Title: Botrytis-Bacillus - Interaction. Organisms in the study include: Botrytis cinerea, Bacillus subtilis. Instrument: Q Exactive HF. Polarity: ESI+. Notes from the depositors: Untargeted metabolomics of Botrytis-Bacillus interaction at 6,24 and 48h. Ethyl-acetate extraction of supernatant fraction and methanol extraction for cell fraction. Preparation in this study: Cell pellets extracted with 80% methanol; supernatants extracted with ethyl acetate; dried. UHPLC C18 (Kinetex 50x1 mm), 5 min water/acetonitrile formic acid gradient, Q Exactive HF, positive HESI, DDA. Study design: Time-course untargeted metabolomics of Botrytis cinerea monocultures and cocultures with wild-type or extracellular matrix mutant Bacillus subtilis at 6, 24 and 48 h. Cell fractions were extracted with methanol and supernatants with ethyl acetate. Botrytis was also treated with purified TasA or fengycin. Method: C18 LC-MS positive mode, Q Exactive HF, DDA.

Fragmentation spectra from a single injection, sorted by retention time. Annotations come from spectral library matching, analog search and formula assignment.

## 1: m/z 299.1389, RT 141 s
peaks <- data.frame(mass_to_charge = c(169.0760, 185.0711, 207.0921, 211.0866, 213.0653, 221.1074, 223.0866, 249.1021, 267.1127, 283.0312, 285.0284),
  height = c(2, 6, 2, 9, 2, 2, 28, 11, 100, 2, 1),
  ann = c(NA, "C11H9N2O+ (C6H10O2 lost)", NA, "C13H11N2O+ (C4H8O2 lost)", NA, NA, "C14H11N2O+ (C3H8O2 lost)", "C16H13N2O+ (CH6O2 lost)", "C16H15N2O2+ (CH4O lost)", NA, NA))
What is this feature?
Likely formula C17H18N2O3 ([M+H]+, ion C17H19N2O3+). Likely class: Harmala alkaloids. Confidence 0.99.

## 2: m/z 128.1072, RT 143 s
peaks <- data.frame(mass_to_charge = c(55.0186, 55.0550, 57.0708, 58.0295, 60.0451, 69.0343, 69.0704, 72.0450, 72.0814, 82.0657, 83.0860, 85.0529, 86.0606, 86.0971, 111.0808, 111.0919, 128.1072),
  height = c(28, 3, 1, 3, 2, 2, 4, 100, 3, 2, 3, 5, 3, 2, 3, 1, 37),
  ann = c("C3H3O+ (C4H11N lost)", NA, NA, NA, NA, NA, "C5H9+ (C2H5NO lost)", "C3H6NO+ (C4H8 lost)", NA, NA, NA, NA, NA, NA, NA, NA, "C7H14NO+ precursor"))
Annotation?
Likely formula C7H13NO ([M+H]+, ion C7H14NO+). Likely class: Carboxylic acids and derivatives. Confidence 0.99.

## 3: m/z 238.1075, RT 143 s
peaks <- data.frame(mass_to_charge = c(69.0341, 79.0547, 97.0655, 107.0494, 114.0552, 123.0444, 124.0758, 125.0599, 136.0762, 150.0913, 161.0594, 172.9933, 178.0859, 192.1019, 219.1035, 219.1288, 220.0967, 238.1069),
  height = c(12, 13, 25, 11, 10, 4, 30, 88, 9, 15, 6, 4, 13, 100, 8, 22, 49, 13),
  ann = c("C4H5O+ (C8H11NO3 lost)", "C6H7+ (C6H9NO4 lost)", "C6H9O+ (C6H7NO3 lost)", "C7H7O+ (C5H9NO3 lost)", "C5H8NO2+ (C7H8O2 lost)", "C7H7O2+ (C5H9NO2 lost)", "C7H10NO+ (C5H6O3 lost)", "C7H9O2+ (C5H7NO2 lost)", "C8H10NO+ (C4H6O3 lost)", "C9H12NO+ (C3H4O3 lost)", "C10H9O2+ (C2H7NO2 lost)", NA, "C10H12NO2+ (C2H4O2 lost)", "C11H14NO2+ (CH2O2 lost)", NA, NA, "C12H14NO3+ (H2O lost)", "C12H16NO4+ precursor"))
What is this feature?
Likely formula C12H15NO4 ([M+H]+, ion C12H16NO4+). Confidence 0.70.

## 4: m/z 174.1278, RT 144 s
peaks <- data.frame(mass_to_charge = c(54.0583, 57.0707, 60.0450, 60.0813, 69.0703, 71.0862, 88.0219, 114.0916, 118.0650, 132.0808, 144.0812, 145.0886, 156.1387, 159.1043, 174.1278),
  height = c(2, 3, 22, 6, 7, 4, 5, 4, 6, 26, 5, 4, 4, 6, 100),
  ann = c(NA, "C4H9+ (C8H7N lost)", NA, "C3H10N+ (C9H6 lost)", "C5H9+ (C7H7N lost)", "C5H11+ (C7H5N lost)", NA, NA, "C8H8N+ (C4H8 lost)", "C9H10N+ (C3H6 lost)", "C10H10N+ (C2H6 lost)", "C10H11N+•", NA, "C11H13N+•", "C12H16N+ precursor"))
Which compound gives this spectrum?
Likely formula C12H15N ([M+H]+, ion C12H16N+). Confidence 0.91.
Candidates for C12H15N [M+H]+, with the chance of each: 2,2,4-Trimethyl-1,2-dihydroquinoline, CC1=CC(C)(C)Nc2ccccc21, p=33%; CC1Cc2cccc3c2N1C(C)C3, p=7%; not listed, p=60%

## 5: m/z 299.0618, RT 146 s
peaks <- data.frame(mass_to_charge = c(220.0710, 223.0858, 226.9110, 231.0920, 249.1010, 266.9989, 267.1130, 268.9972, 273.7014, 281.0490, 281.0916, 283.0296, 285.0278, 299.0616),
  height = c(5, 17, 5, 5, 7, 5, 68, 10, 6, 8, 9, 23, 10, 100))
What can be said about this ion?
No confident match or formula.

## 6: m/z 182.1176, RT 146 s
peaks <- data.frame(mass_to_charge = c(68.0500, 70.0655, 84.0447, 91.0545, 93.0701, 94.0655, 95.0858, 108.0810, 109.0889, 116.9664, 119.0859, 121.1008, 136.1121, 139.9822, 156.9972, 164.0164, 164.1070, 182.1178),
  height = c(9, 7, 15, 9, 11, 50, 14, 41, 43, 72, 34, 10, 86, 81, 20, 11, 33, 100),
  ann = c("C4H6N+ (C6H10O2 lost)", "C4H8N+ (C6H8O2 lost)", "C4H6NO+ (C6H10O lost)", "C7H7+ (C3H9NO2 lost)", "C7H9+ (C3H7NO2 lost)", "C6H8N+ (C4H8O2 lost)", "C7H11+ (C3H5NO2 lost)", "C7H10N+ (C3H6O2 lost)", NA, NA, "C9H11+ (CH5NO2 lost)", "C9H13+ (CH3NO2 lost)", "C9H14N+ (CH2O2 lost)", NA, NA, NA, "C10H14NO+ (H2O lost)", "C10H16NO2+ precursor"))
Identity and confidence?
Ion formula C10H16NO2+; adduct and structure open. Confidence 1.00.

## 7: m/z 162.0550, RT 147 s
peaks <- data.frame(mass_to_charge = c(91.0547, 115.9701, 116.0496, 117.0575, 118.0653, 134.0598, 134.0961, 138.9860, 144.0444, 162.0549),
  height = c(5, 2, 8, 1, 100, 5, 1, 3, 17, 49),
  ann = c("C7H7+ (C2HNO2 lost)", NA, "C8H6N+ (CH2O2 lost)", NA, "C8H8N+ (CO2 lost)", "C8H8NO+ (CO lost)", NA, NA, "C9H6NO+ (H2O lost)", "C9H8NO2+ precursor"))
What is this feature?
[M+H]+ of Indole-3-carboxylic acid (C9H7NO2); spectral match. O=C(O)c1c[nH]c2ccccc12. Compound class: Organoheterocyclic compounds / Indoles and derivatives.

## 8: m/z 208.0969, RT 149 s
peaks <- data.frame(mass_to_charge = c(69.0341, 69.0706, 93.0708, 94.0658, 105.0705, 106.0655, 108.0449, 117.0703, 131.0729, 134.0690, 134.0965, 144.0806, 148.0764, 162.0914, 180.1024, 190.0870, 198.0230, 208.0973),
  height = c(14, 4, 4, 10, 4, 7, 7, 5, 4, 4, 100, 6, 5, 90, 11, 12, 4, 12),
  ann = c("C4H5O+ (C7H9NO2 lost)", "C5H9+ (C6H5NO3 lost)", NA, "C6H8N+ (C5H6O3 lost)", NA, "C7H8N+ (C4H6O3 lost)", "C6H6NO+ (C5H8O2 lost)", "C9H9+ (C2H5NO3 lost)", NA, NA, "C9H12N+ (C2H2O3 lost)", "C10H10N+ (CH2O2 + H2O lost)", "C9H10NO+ (C2H4O2 lost)", "C10H12NO+ (CH2O2 lost)", "C10H14NO2+ (CO lost)", "C11H12NO2+ (H2O lost)", NA, "C11H14NO3+ precursor"))
What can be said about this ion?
Ion formula C11H14NO3+; adduct and structure open. Confidence 0.99.
Candidates for C11H13NO3 [M+H]+, with the chance of each: CC(C)C1C(=O)OCc2ccc(C=O)n21, p=15%; not listed, p=85%

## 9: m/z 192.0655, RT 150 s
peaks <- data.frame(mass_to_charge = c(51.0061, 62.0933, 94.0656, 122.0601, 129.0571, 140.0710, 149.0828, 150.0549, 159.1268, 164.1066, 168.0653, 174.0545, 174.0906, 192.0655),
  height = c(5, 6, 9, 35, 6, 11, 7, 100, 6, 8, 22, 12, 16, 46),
  ann = c(NA, NA, "C6H8N+ (C4H2O3 lost)", "C7H8NO+ (C3H2O2 lost)", NA, NA, NA, "C8H8NO2+ (C2H2O lost)", NA, NA, NA, "C10H8NO2+ (H2O lost)", NA, "C10H10NO3+ precursor"))
Which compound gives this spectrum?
Ion formula C10H10NO3+; adduct and structure open. Confidence 1.00.

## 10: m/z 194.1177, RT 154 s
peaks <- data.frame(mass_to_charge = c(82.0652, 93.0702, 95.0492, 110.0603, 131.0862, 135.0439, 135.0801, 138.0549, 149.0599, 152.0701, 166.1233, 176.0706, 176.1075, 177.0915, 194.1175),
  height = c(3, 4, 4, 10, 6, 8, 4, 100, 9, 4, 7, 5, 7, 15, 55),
  ann = c(NA, NA, "C6H7O+ (C5H9NO lost)", "C6H8NO+ (C5H8O lost)", "C10H11+ (CH5NO2 lost)", "C8H7O2+ (C3H9N lost)", NA, "C7H8NO2+ (C4H8 lost)", "C9H9O2+ (C2H7N lost)", NA, "C10H16NO+ (CO lost)", NA, "C11H14NO+ (H2O lost)", "C11H13O2+ (NH3 lost)", "C11H16NO2+ precursor"))
Best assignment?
Ion formula C11H16NO2+; adduct and structure open. Confidence 1.00.

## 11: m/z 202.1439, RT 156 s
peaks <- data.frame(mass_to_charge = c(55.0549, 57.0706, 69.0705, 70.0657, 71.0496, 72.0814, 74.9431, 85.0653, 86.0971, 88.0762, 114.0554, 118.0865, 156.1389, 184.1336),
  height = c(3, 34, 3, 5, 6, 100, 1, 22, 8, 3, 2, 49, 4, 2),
  ann = c(NA, "C4H9+ (C6H11NO3 lost)", NA, "C4H8N+ (C6H12O3 lost)", "C4H7O+ (C6H13NO2 lost)", "C4H10N+ (C6H10O3 lost)", NA, "C5H9O+ (C5H11NO2 lost)", "C5H12N+ (C5H8O3 lost)", NA, NA, "C5H12NO2+ (C5H8O lost)", NA, NA))
Annotation?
Likely formula C10H19NO3 ([M+H]+, ion C10H20NO3+). Likely class: Carboxylic acids and derivatives. Confidence 0.98.
Candidates for C10H19NO3 [M+H]+, with the chance of each: 3-methyl-2-(2-methylbutanoylamino)butanoic acid, CCC(C)C(=O)NC(C(=O)O)C(C)C (in silico), p=7%; CC(C)CC(=O)NC(C(=O)O)C(C)C, p=4%; not listed, p=89%

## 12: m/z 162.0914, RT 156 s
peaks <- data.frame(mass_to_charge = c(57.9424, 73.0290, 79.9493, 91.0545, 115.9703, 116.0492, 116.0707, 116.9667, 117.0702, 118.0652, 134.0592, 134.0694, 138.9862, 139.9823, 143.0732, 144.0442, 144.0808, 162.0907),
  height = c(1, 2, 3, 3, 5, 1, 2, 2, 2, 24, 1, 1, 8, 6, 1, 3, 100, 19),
  ann = c(NA, NA, NA, NA, NA, NA, NA, NA, NA, "C8H8N+ (C2H4O lost)", NA, NA, NA, NA, NA, NA, "C10H10N+ (H2O lost)", "C10H12NO+ precursor"))
Annotation?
Likely formula C10H11NO ([M+H]+, ion C10H12NO+). Likely class: Indoles and derivatives. Confidence 0.96.

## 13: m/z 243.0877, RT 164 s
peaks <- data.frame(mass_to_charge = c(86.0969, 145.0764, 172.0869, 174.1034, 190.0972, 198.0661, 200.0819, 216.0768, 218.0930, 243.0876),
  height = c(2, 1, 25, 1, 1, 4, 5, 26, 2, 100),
  ann = c(NA, NA, "C10H10N3+ (C2HNO2 lost)", NA, NA, "C11H8N3O+ (CH3NO lost)", "C11H10N3O+ (HNCO lost)", "C11H10N3O2+ (HCN lost)", NA, "C12H11N4O2+ precursor"))
What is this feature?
Putatively lumichrome (C12H10N4O2, [M+H]+): Cc1cc2nc3nc(O)nc(O)c3nc2cc1C Stereochemistry is not determined. Compound class: Organoheterocyclic compounds / Pteridines and derivatives.

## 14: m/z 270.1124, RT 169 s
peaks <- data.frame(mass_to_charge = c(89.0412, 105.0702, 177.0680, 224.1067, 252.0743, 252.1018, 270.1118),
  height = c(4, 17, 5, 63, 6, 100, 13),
  ann = c(NA, "C8H9+ (C8H7NO3 lost)", NA, "C15H14NO+ (CH2O2 lost)", NA, "C16H14NO2+ (H2O lost)", "C16H16NO3+ precursor"))
Best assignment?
Likely formula C16H15NO3 ([M+H]+, ion C16H16NO3+). Confidence 0.98.

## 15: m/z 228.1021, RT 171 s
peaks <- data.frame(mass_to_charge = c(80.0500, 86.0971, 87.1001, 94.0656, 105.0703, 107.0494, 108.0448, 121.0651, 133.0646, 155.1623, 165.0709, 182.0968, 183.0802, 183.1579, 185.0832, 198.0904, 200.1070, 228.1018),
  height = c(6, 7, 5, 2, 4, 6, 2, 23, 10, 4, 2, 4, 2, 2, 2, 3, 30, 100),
  ann = c("C5H6N+ (C9H8O2 lost)", NA, NA, "C6H8N+ (C8H6O2 lost)", "C8H9+ (C6H5NO2 lost)", "C7H7O+ (C7H7NO lost)", "C6H6NO+ (C8H8O lost)", "C8H9O+ (C6H5NO lost)", "C9H9O+ (C5H5NO lost)", NA, "C13H9+ (CH5NO2 lost)", "C13H12N+ (CH2O2 lost)", "C13H11O+ (CH3NO lost)", NA, NA, NA, "C13H14NO+ (CO lost)", "C14H14NO2+ precursor"))
What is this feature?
Ion formula C14H14NO2+; adduct and structure open. Confidence 0.99.

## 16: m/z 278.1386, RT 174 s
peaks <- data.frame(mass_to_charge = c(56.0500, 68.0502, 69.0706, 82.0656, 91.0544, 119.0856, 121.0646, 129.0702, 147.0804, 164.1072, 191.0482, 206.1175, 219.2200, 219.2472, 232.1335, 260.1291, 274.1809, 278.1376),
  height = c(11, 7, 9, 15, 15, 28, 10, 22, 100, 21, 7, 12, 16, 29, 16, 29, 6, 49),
  ann = c("C3H6N+", "C4H6N+", "C5H9+", "C5H8N+ (C10H12O4 lost)", "C7H7+ (C8H13NO4 lost)", "C9H11+ (C6H9NO4 lost)", "C8H9O+ (C7H11NO3 lost)", "C10H9+ (C5H11NO4 lost)", "C10H11O+ (C5H9NO3 lost)", "C10H14NO+ (C5H6O3 lost)", NA, "C12H16NO2+ (C3H4O2 lost)", NA, NA, "C14H18NO2+ (CH2O2 lost)", "C15H18NO3+ (H2O lost)", NA, "C15H20NO4+ precursor"))
Which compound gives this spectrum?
Ion formula C15H20NO4+; adduct and structure open. Confidence 0.97.

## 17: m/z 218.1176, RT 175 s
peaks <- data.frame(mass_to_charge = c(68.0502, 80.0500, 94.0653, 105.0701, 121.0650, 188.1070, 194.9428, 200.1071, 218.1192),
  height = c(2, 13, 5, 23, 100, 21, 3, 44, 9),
  ann = c(NA, "C5H6N+ (C8H10O2 lost)", "C6H8N+ (C7H8O2 lost)", "C8H9+ (C5H7NO2 lost)", "C8H9O+ (C5H7NO lost)", "C12H14NO+ (CH2O lost)", NA, "C13H14NO+ (H2O lost)", "C13H16NO2+ precursor"))
What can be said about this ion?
Likely formula C13H15NO2 ([M+H]+, ion C13H16NO2+). Confidence 0.88.
Candidates for C13H15NO2 [M+H]+, with the chance of each: OCc1cccn1CCc1ccc(O)cc1 (in silico), p=14%; [4-[[3-(hydroxymethyl)pyrrol-1-yl]methyl]phenyl]methanol, OCc1ccc(Cn2ccc(CO)c2)cc1, p=5%; not listed, p=81%

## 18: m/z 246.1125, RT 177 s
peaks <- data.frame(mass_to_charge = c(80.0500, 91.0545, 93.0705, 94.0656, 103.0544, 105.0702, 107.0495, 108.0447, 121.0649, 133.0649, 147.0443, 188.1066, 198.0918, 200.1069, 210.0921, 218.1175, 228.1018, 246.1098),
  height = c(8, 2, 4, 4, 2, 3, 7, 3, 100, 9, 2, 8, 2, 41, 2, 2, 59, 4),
  ann = c("C5H6N+ (C9H10O3 lost)", NA, "C7H9+ (C7H7NO3 lost)", NA, NA, NA, "C7H7O+ (C7H9NO2 lost)", NA, "C8H9O+ (C6H7NO2 lost)", "C9H9O+ (C5H7NO2 lost)", NA, "C12H14NO+ (C2H2O2 lost)", NA, "C13H14NO+ (CH2O2 lost)", NA, NA, "C14H14NO2+ (H2O lost)", NA))
What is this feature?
Ion formula C14H16NO3+; adduct and structure open. Confidence 1.00.

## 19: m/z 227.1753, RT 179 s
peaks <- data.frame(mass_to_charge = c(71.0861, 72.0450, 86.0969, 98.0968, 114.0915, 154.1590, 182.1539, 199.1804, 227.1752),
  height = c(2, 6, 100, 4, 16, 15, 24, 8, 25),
  ann = c(NA, "C3H6NO+ (C9H17NO lost)", "C5H12N+ (C7H11NO2 lost)", NA, "C6H12NO+ (C6H11NO lost)", "C10H20N+ (C2H3NO2 lost)", "C11H20NO+ (CH3NO lost)", "C11H23N2O+ (CO lost)", "C12H23N2O2+ precursor"))
Identity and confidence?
Ion formula C12H23N2O2+; adduct and structure open. Likely class: Carboxylic acids and derivatives. Confidence 1.00.

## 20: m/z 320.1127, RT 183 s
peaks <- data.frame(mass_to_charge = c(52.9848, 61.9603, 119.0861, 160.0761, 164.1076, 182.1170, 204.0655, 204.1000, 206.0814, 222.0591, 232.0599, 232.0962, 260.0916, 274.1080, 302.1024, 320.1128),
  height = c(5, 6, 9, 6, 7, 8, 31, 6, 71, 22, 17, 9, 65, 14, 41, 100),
  ann = c(NA, NA, "C9H11+", "C10H10NO+ (C6H8O5 lost)", "C10H14NO+ (C6H4O5 lost)", NA, "C11H10NO3+ (C5H8O3 lost)", NA, "C11H12NO3+ (C5H6O3 lost)", NA, "C12H10NO4+ (C4H8O2 lost)", NA, "C14H14NO4+ (C2H4O2 lost)", "C15H16NO4+ (CH2O2 lost)", "C16H16NO5+ (H2O lost)", "C16H18NO6+ precursor"))
Identity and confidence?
Likely formula C16H17NO6 ([M+H]+, ion C16H18NO6+). Confidence 0.97.

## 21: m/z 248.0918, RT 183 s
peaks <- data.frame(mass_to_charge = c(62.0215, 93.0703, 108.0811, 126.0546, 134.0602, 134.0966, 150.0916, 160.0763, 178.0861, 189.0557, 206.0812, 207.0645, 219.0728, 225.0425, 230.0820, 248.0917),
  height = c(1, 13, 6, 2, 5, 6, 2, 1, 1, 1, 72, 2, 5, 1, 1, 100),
  ann = c(NA, "C7H9+ (C6H5NO4 lost)", "C7H10N+ (C6H4O4 lost)", NA, "C8H8NO+ (C5H6O3 lost)", "C9H12N+ (C4H2O4 lost)", NA, NA, NA, NA, "C11H12NO3+ (C2H2O lost)", NA, NA, NA, NA, "C13H14NO4+ precursor"))
Best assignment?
Ion formula C13H14NO4+; adduct and structure open. May be an in-source fragment. Confidence 0.95.

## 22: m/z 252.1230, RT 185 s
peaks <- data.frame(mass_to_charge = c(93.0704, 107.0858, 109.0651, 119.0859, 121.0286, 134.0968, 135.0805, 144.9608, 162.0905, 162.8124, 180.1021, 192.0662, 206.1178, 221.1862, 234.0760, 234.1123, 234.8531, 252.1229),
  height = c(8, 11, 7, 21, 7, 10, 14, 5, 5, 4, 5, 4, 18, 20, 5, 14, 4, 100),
  ann = c("C7H9+ (C6H9NO4 lost)", "C8H11+ (C5H7NO4 lost)", "C7H9O+ (C6H9NO3 lost)", "C9H11+ (C4H7NO4 lost)", "C7H5O2+ (C6H13NO2 lost)", "C9H12N+ (C4H6O4 lost)", "C9H11O+ (C4H7NO3 lost)", NA, NA, NA, "C10H14NO2+ (C3H4O2 lost)", "C10H10NO3+ (C3H8O lost)", "C12H16NO2+ (CH2O2 lost)", NA, NA, "C13H16NO3+ (H2O lost)", NA, "C13H18NO4+ precursor"))
What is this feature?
Ion formula C13H18NO4+; adduct and structure open. Confidence 0.97.

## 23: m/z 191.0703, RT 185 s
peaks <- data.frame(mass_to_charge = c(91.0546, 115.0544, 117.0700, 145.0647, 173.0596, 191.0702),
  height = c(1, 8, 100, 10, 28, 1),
  ann = c(NA, "C9H7+ (C2H4O3 lost)", "C9H9+ (C2H2O3 lost)", "C10H9O+ (CH2O2 lost)", "C11H9O2+ (H2O lost)", "C11H11O3+ precursor"))
Annotation?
Ion formula C11H11O3+; adduct and structure open. Confidence 1.00.

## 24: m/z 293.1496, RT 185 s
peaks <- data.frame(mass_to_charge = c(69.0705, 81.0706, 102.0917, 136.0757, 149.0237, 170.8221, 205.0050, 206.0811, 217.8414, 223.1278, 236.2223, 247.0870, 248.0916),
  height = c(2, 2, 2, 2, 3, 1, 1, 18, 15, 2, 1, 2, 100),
  ann = c(NA, NA, NA, NA, NA, NA, NA, "C11H12NO3+ (C4H9NO lost)", NA, NA, NA, NA, "C13H14NO4+ (C2H7N lost)"))
Best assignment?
Likely formula C15H20N2O4 ([M+H]+, ion C15H21N2O4+). Confidence 0.97.

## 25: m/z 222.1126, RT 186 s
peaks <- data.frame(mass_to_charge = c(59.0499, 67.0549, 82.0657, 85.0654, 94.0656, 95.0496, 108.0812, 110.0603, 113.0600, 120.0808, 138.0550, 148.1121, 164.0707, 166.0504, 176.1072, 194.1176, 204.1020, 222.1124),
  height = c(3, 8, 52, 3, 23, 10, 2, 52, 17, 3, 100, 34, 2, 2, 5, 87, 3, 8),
  ann = c(NA, "C5H7+ (C7H9NO3 lost)", "C5H8N+ (C7H8O3 lost)", NA, "C6H8N+ (C6H8O3 lost)", "C6H7O+ (C6H9NO2 lost)", NA, "C6H8NO+ (C6H8O2 lost)", "C6H9O2+ (C6H7NO lost)", NA, "C7H8NO2+ (C5H8O lost)", "C10H14N+ (C2H2O3 lost)", NA, NA, "C11H14NO+ (CH2O2 lost)", "C11H16NO2+ (CO lost)", NA, "C12H16NO3+ precursor"))
Best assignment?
Likely formula C12H15NO3 ([M+H]+, ion C12H16NO3+). Confidence 0.80.
Candidates for C12H15NO3 [M+H]+, with the chance of each: CCC(C)C1C(=O)OCc2ccc(C=O)n21, p=31%; Cc1ccc(C=O)n1C1C(=O)OC(C)C1C (in silico), p=3%; not listed, p=66%

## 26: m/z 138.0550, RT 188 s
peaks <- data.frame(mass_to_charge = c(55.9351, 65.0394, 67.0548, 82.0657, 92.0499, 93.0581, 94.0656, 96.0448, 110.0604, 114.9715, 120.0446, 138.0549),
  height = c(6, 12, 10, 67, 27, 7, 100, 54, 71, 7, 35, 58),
  ann = c(NA, "C5H5+ (C2H3NO2 lost)", "C5H7+ (C2HNO2 lost)", "C5H8N+ (C2O2 lost)", "C6H6N+ (CH2O2 lost)", NA, "C6H8N+ (CO2 lost)", "C5H6NO+ (C2H2O lost)", "C6H8NO+ (CO lost)", NA, "C7H6NO+ (H2O lost)", "C7H8NO2+ precursor"))
Annotation?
Ion formula C7H8NO2+; adduct and structure open. Confidence 0.99.

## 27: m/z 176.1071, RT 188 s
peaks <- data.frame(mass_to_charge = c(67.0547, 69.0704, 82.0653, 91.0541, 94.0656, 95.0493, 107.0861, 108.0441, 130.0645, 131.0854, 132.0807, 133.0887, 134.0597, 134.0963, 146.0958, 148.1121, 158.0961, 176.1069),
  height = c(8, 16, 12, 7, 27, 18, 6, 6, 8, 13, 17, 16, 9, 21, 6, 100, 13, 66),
  ann = c("C5H7+ (C6H7NO lost)", "C5H9+ (C6H5NO lost)", "C5H8N+ (C6H6O lost)", "C7H7+ (C4H7NO lost)", "C6H8N+ (C5H6O lost)", "C6H7O+ (C5H7N lost)", "C8H11+ (C3H3NO lost)", "C6H6NO+ (C5H8 lost)", "C9H8N+ (C2H6O lost)", "C10H11+ (CH3NO lost)", "C9H10N+ (C2H4O lost)", NA, "C8H8NO+ (C3H6 lost)", "C9H12N+ (C2H2O lost)", "C10H12N+ (CH2O lost)", "C10H14N+ (CO lost)", "C11H12N+ (H2O lost)", "C11H14NO+ precursor"))
Annotation?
Ion formula C11H14NO+; adduct and structure open. Confidence 0.99.

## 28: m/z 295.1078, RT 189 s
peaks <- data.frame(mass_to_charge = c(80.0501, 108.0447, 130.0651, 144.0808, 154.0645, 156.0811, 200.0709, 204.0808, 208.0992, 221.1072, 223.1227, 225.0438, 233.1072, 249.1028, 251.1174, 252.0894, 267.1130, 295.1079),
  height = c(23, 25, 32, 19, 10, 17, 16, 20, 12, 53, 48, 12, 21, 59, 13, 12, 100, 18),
  ann = c("C5H6N+", "C6H6NO+ (C11H9NO2 lost)", "C9H8N+ (C8H7NO3 lost)", "C10H10N+ (C7H5NO3 lost)", "C11H8N+ (C6H7NO3 lost)", "C11H10N+ (C6H5NO3 lost)", "C12H10NO2+ (C5H5NO lost)", "C15H10N+ (C2H5NO3 lost)", "C14H12N2+•", "C15H13N2+ (C2H2O3 lost)", "C15H15N2+ (C2O3 lost)", NA, "C16H13N2+ (CH2O3 lost)", "C16H13N2O+ (CH2O2 lost)", "C16H15N2O+ (CO2 lost)", "C15H12N2O2+•", "C16H15N2O2+ (CO lost)", "C17H15N2O3+ precursor"))
Annotation?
Likely formula C17H14N2O3 ([M+H]+, ion C17H15N2O3+). Confidence 0.97.
Candidates for C17H14N2O3 [M+H]+, with the chance of each: O=Cc1ccc2n1C(Cc1c[nH]c3ccccc13)C(=O)OC2, p=10%; O=Cc1ccc2n1C(C(=O)O)Cc1c([nH]c3ccccc13)C2 (in silico), p=4%; not listed, p=86%

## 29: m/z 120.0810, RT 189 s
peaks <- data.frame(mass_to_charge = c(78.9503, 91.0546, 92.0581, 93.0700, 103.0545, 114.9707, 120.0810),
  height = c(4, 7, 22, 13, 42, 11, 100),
  ann = c(NA, "C7H7+ (CH3N lost)", NA, "C7H9+ (HCN lost)", "C8H7+ (NH3 lost)", NA, "C8H10N+ precursor"))
What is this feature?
Ion formula C8H10N+; adduct and structure open. Confidence 1.00.
